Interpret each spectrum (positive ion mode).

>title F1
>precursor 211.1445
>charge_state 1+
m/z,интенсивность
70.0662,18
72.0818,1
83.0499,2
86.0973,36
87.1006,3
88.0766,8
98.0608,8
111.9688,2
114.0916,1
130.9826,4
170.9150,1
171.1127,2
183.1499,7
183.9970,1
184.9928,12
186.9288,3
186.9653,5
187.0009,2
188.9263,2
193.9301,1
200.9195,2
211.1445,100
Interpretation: Ion C11H19N2O2+, likely [M+H]+ of C11H18N2O2; structure open. Class: Carboxylic acids and derivatives. Estimated probability 0.97. RT 1.2 min.
Assigned peaks: 70.0662 = C4H8N+ (C7H11NO2 lost); 83.0499 = C5H7O+ (C6H12N2O lost); 86.0973 = C5H12N+ (C6H7NO2 lost); 88.0766 = C4H10NO+ (C7H9NO lost); 98.0608 = C5H8NO+ (C6H11NO lost); 171.1127 = C8H15N2O2+ (C3H4 lost); 183.1499 = C10H19N2O+ (CO lost); 211.1445 = C11H19N2O2+ precursor
Structure candidates for C11H18N2O2 [M+H]+, most likely first: Cyclo(proline-leucine), CC(C)CC1NC(=O)C2CCCN2C1=O (15%); none of these (85%)

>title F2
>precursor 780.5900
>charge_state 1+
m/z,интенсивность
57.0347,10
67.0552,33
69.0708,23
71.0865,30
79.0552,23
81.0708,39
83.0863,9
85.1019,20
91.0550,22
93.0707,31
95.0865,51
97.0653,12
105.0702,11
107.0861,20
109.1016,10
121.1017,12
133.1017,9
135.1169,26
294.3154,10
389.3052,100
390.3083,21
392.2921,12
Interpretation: Ion formula C45H83NO7P+; adduct and structure open. Class: Glycerophospholipids. Estimated probability 0.96. RT 9.5 min.
Assigned peaks: 57.0347 = C3H5O+; 67.0552 = C5H7+; 69.0708 = C5H9+; 71.0865 = C5H11+; 79.0552 = C6H7+; 81.0708 = C6H9+; 83.0863 = C6H11+; 85.1019 = C6H13+; 91.0550 = C7H7+; 93.0707 = C7H9+; 95.0865 = C7H11+; 97.0653 = C6H9O+; 105.0702 = C8H9+; 107.0861 = C8H11+; 109.1016 = C8H13+; 121.1017 = C9H13+; 133.1017 = C10H13+; 135.1169 = C10H15+; 294.3154 = C20H40N+; 389.3052 = C25H41O3+; 392.2921 = C20H43NO4P+

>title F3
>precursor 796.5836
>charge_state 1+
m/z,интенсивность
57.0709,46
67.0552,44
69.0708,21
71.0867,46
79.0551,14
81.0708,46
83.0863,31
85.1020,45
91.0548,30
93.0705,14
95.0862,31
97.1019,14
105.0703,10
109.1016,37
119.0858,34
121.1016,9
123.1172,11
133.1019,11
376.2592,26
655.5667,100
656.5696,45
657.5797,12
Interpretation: Level 3: PE 40:4 | C45H82NO8P | [M+H]+. RT 11.0 min.
Assigned peaks: 57.0709 = C4H9+; 67.0552 = C5H7+; 69.0708 = C5H9+; 71.0867 = C5H11+; 79.0551 = C6H7+; 81.0708 = C6H9+; 83.0863 = C6H11+; 85.1020 = C6H13+; 91.0548 = C7H7+; 93.0705 = C7H9+; 95.0862 = C7H11+; 97.1019 = C7H13+; 105.0703 = C8H9+; 109.1016 = C8H13+; 119.0858 = C9H11+; 121.1016 = C9H13+; 123.1172 = C9H15+; 133.1019 = C10H13+; 655.5667 = C43H75O4+ (C2H8NO4P lost)

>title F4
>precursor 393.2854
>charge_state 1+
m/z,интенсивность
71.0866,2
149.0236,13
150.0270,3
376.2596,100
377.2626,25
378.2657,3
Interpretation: Ion formula probably C21H37N4O3+. Estimated probability 0.64. RT 11.4 min.
Assigned peaks: 149.0236 = C8H5O3+; 376.2596 = C21H34N3O3+ (NH3 lost)

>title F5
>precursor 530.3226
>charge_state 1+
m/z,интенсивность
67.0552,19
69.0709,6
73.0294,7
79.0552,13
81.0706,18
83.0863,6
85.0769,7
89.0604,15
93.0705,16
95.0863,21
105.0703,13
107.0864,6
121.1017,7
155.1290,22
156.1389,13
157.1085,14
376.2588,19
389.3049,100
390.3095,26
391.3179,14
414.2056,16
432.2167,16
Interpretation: LPE 22:4, C27H48NO7P, [M+H]+; lysophosphatidylethanolamine by its class-specific fragments. RT 10.8 min.
Assigned peaks: 67.0552 = C5H7+; 69.0709 = C5H9+; 73.0294 = C3H5O2+; 79.0552 = C6H7+; 81.0706 = C6H9+; 83.0863 = C6H11+; 93.0705 = C7H9+; 95.0863 = C7H11+; 105.0703 = C8H9+; 107.0864 = C8H11+; 121.1017 = C9H13+; 156.1389 = C9H18NO+; 389.3049 = C25H41O3+ (C2H8NO4P lost); 414.2056 = C20H33NO6P+ (C7H16O lost); 432.2167 = C20H35NO7P+ (C7H14 lost)

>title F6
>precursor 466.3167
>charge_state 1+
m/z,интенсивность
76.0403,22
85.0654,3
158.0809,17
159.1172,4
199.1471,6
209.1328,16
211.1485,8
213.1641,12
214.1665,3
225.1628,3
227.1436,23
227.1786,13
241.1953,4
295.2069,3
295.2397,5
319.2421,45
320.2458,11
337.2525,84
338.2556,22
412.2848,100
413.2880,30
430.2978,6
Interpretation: Tentative: glycocholic acid (C26H43NO6, [M+H]+), CC(CCC(=O)NCC(=O)O)C1CCC2C3C(O)CC4CC(O)CCC4(C)C3CC(O)C12C, or a close isomer. Belongs to Steroids and steroid derivatives. RT 7.3 min.
Assigned peaks: 76.0403 = C2H6NO2+; 158.0809 = C7H12NO3+; 159.1172 = C12H15+; 209.1328 = C16H17+; 213.1641 = C16H21+; 227.1436 = C16H19O+; 241.1953 = C18H25+; 319.2421 = C24H31+ (C2H13NO6 lost); 337.2525 = C24H33O+ (C2H11NO5 lost); 412.2848 = C26H38NO3+ (3 H2O lost); 430.2978 = C26H40NO4+ (2 H2O lost)

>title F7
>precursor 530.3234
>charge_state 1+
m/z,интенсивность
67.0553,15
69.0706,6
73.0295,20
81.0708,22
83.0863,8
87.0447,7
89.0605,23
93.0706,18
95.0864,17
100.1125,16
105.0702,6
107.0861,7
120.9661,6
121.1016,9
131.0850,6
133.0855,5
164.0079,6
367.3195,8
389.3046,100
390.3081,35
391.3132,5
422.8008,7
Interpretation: LPE 22:4, C27H48NO7P, [M+H]+; lysophosphatidylethanolamine by its class-specific fragments. RT 10.2 min.
Assigned peaks: 67.0553 = C5H7+; 69.0706 = C5H9+; 73.0295 = C3H5O2+; 81.0708 = C6H9+; 83.0863 = C6H11+; 87.0447 = C4H7O2+; 93.0706 = C7H9+; 95.0864 = C7H11+; 100.1125 = C6H14N+; 105.0702 = C8H9+; 107.0861 = C8H11+; 121.1016 = C9H13+; 389.3046 = C25H41O3+ (C2H8NO4P lost)

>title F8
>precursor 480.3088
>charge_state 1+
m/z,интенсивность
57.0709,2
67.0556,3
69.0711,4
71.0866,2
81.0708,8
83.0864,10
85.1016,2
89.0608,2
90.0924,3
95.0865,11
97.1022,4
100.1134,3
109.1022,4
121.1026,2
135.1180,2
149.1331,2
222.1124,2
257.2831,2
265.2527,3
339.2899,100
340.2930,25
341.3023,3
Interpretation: [M+H]+ of LPE 18:1, C23H46NO7P (rule-based lipid annotation). RT 7.8 min.
Assigned peaks: 81.0708 = C6H9+; 83.0864 = C6H11+; 95.0865 = C7H11+; 97.1022 = C7H13+; 339.2899 = C21H39O3+ (C2H8NO4P lost)

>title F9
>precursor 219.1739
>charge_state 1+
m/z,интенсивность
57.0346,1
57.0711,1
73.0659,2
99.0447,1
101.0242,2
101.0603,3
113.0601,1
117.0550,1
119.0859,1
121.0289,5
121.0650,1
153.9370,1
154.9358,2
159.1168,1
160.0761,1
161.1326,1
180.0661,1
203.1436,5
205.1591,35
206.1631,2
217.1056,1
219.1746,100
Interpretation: Ion formula C15H23O+; adduct and structure open. Estimated probability 0.97. RT 11.5 min.
Assigned peaks: 73.0659 = C4H9O+ (C11H14 lost); 203.1436 = C14H19O+ (CH4 lost); 205.1591 = C14H21O+ (CH2 lost); 219.1746 = C15H23O+ precursor
Structure candidates, most likely first: 2,6-di-tert-butyl-4-methoxyphenol, COc1cc(C(C)(C)C)c(O)c(C(C)(C)C)c1 as [M+H-H2O]+ (18%); 3,5-Di-tert-butyl-4-hydroxybenzyl alcohol, CC(C)(C)c1cc(CO)cc(C(C)(C)C)c1O as [M+H-H2O]+ (9%); 3,5-Di-tert-butylbenzaldehyde, CC(C)(C)c1cc(C=O)cc(C(C)(C)C)c1 as [M+H]+ (4%); none of these (69%)

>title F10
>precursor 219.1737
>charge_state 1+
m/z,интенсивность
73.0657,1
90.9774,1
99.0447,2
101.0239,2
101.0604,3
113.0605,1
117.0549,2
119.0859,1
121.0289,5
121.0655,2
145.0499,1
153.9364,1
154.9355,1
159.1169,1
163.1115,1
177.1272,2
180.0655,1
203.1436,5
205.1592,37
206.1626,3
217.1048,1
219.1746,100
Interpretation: Ion formula C15H23O+; adduct and structure open. Estimated probability 0.97. RT 10.8 min.
Assigned peaks: 73.0657 = C4H9O+ (C11H14 lost); 121.0655 = C8H9O+ (C7H14 lost); 177.1272 = C12H17O+ (C3H6 lost); 203.1436 = C14H19O+ (CH4 lost); 205.1592 = C14H21O+ (CH2 lost); 219.1746 = C15H23O+ precursor
Structure candidates, most likely first: 2,6-di-tert-butyl-4-methoxyphenol, COc1cc(C(C)(C)C)c(O)c(C(C)(C)C)c1 as [M+H-H2O]+ (18%); 3,5-Di-tert-butyl-4-hydroxybenzyl alcohol, CC(C)(C)c1cc(CO)cc(C(C)(C)C)c1O as [M+H-H2O]+ (9%); 3,5-Di-tert-butylbenzaldehyde, CC(C)(C)c1cc(C=O)cc(C(C)(C)C)c1 as [M+H]+ (4%); none of these (69%)

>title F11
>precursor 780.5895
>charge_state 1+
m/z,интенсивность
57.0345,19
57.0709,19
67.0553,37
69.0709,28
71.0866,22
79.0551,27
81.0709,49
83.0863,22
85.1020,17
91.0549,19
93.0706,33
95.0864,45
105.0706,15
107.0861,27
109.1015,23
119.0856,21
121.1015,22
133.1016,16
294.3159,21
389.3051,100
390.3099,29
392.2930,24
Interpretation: Ion formula C45H83NO7P+; adduct and structure open. Class: Glycerophospholipids. Estimated probability 0.96. RT 9.8 min.
Assigned peaks: 57.0345 = C3H5O+; 57.0709 = C4H9+; 67.0553 = C5H7+; 69.0709 = C5H9+; 71.0866 = C5H11+; 79.0551 = C6H7+; 81.0709 = C6H9+; 83.0863 = C6H11+; 85.1020 = C6H13+; 91.0549 = C7H7+; 93.0706 = C7H9+; 95.0864 = C7H11+; 105.0706 = C8H9+; 107.0861 = C8H11+; 109.1015 = C8H13+; 119.0856 = C9H11+; 121.1015 = C9H13+; 133.1016 = C10H13+; 294.3159 = C20H40N+; 389.3051 = C25H41O3+; 392.2930 = C20H43NO4P+

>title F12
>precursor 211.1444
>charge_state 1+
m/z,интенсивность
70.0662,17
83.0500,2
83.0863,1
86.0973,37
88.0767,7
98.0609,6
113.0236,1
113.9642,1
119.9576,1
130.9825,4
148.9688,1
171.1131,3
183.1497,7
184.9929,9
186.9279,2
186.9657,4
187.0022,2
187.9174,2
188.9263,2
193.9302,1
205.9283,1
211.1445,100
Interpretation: Ion C11H19N2O2+, likely [M+H]+ of C11H18N2O2; structure open. Class: Carboxylic acids and derivatives. Estimated probability 0.97. RT 2.3 min.
Assigned peaks: 70.0662 = C4H8N+ (C7H11NO2 lost); 83.0500 = C5H7O+ (C6H12N2O lost); 86.0973 = C5H12N+ (C6H7NO2 lost); 88.0767 = C4H10NO+ (C7H9NO lost); 98.0609 = C5H8NO+ (C6H11NO lost); 171.1131 = C8H15N2O2+ (C3H4 lost); 183.1497 = C10H19N2O+ (CO lost); 211.1445 = C11H19N2O2+ precursor
Structure candidates for C11H18N2O2 [M+H]+, most likely first: Cyclo(proline-leucine), CC(C)CC1NC(=O)C2CCCN2C1=O (19%); none of these (81%)

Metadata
Instrument: Q Exactive
Sample: run type: blank
Project: Fusarium
MassIVE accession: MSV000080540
